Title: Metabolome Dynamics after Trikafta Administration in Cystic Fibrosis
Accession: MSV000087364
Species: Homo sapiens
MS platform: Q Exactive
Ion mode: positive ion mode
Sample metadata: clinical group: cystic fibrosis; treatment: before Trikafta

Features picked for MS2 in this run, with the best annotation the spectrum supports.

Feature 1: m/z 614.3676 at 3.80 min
70.065	999	C4H8N+
84.081	473	C5H10N+
125.071	323	C6H9N2O+
129.102	483	C6H13N2O+
159.092	361	C10H11N2+
256.145	201	C15H18N3O+
259.108	207	C14H15N2O3+
284.138	207
373.187	768	C19H25N4O4+
614.369	361	C31H48N7O6+ precursor
Best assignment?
Ion C31H48N7O6+, likely [M+H]+ of C31H47N7O6; structure open. (p = 0.98)

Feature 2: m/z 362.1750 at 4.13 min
56.050	373	C3H6N+
61.011	200	C2H5S+
72.081	128	C4H10N+
86.060	49	C4H8NO+
104.053	999	C4H10NS+
158.100	54	C8H16NS+
203.122	86	C9H19N2OS+
231.116	53	C10H19N2O2S+
245.095	55	C10H17N2O3S+
249.127	141	C10H21N2O3S+
Best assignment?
Ion C15H28N3O5S+, likely [M+H]+ of C15H27N3O5S; structure open. (p = 0.99).
Structure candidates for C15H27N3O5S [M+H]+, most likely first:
- CSCCC(NC(=O)C(C)NC(C)=O)C(=O)NC(C(=O)O)C(C)C (in silico) 15%
- not listed 85%

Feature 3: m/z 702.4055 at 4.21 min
70.065	193	C4H8N+
84.044	129	C4H6NO+
84.081	121	C5H10N+
86.097	999	C5H12N+
101.071	156	C4H9N2O+
187.072	123	C7H11N2O4+
187.144	587	C9H19N2O2+
215.139	275	C10H19N2O3+
514.287	122	C23H40N5O8+
702.401	127	C31H56N7O11+ precursor
What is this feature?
Ion C31H56N7O11+, likely [M+H]+ of C31H55N7O11; structure open. Class: Carboxylic acids and derivatives. (p = 0.97)

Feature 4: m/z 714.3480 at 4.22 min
70.065	289	C4H8N+
84.081	196	C5H10N+
86.097	535	C5H12N+
101.071	177	C4H9N2O+
120.081	999	C8H10N+
136.076	675	C8H10NO+
177.102	180	C10H13N2O+
187.144	491	C9H19N2O2+
215.139	196	C10H19N2O3+
500.214	240	C24H30N5O7+
What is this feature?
Ion C34H48N7O10+, likely [M+H]+ of C34H47N7O10; structure open. Class: Polypeptides. (p = 0.97).
Structure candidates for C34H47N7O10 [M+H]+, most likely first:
- CC(C)CC(NC(=O)C(N)C(C)O)C(=O)NC(Cc1ccc(O)cc1)C(=O)NCC(=O)NC(Cc1ccccc1)C(=O)NC(CC(N)=O)C(=O)O (in silico) 17%
- not listed 83%

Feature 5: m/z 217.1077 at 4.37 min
55.055	510	C4H7+
83.049	539	C5H7O+
89.060	167	C4H9O2+
101.060	299	C5H9O2+
111.044	897	C6H7O2+
127.075	124	C7H11O2+ loss of C3H6O3
129.055	181	C6H9O3+ loss of C4H8O2
155.071	999	C8H11O3+ loss of C2H6O2
173.081	858	C8H13O4+ loss of C2H4O
217.107	679	C10H17O5+ precursor
Which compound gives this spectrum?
Composition C10H17O5+; not identified further. (p = 0.90)

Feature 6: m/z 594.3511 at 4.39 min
72.081	866	C4H10N+
86.097	999	C5H12N+
173.129	322	C8H17N2O2+
185.165	229	C10H21N2O+
201.124	325	C9H17N2O3+
213.160	181	C11H21N2O2+
282.182	239	C14H24N3O3+
300.191	173	C14H26N3O4+
382.194	118	C13H28N5O8+
395.265	206
Annotation?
Ion C29H48N5O8+, likely [M+H]+ of C29H47N5O8; structure open. (p = 0.99)

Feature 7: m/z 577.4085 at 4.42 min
58.065	200	C3H8N+
72.081	135	C4H10N+
84.081	139	C5H10N+
86.096	93	C5H12N+
102.055	125	C4H8NO2+
102.092	122	C5H12NO+
116.107	91	C6H14NO+
144.102	176	C7H14NO2+
434.311	176	C22H44NO7+
577.406	999	C29H57N2O9+ precursor
Best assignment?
Ion C29H57N2O9+, likely [M+H]+ of C29H56N2O9; structure open. Class: Organooxygen compounds. (p = 0.94).
Structure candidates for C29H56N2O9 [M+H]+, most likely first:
- CCC1OC(=O)C(C)C(O)C(C)C(OC2OC(C)CC(NC)C2O)C(C)(O)CC(C)CN(C)C(C)C(O)C1(C)O 16%
- CCC1OC(=O)C(C)C(OC2CC(NC)C(O)C(C)O2)C(C)C(O)C(C)(O)CC(C)CN(C)C(C)C(O)C1(C)O 5%
- not listed 79%

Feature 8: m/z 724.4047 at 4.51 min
70.065	999	C4H8N+
86.096	97	C5H12N+
98.060	334	C5H8NO+
116.071	129	C5H10NO2+
120.081	477	C8H10N+
126.055	226	C6H8NO2+
143.118	95	C7H15N2O+
213.124	448	C10H17N2O3+
310.176	195	C15H24N3O4+
407.229	752	C20H31N4O5+
What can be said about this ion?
Ion C37H54N7O8+, likely [M+H]+ of C37H53N7O8; structure open. (p = 0.97)
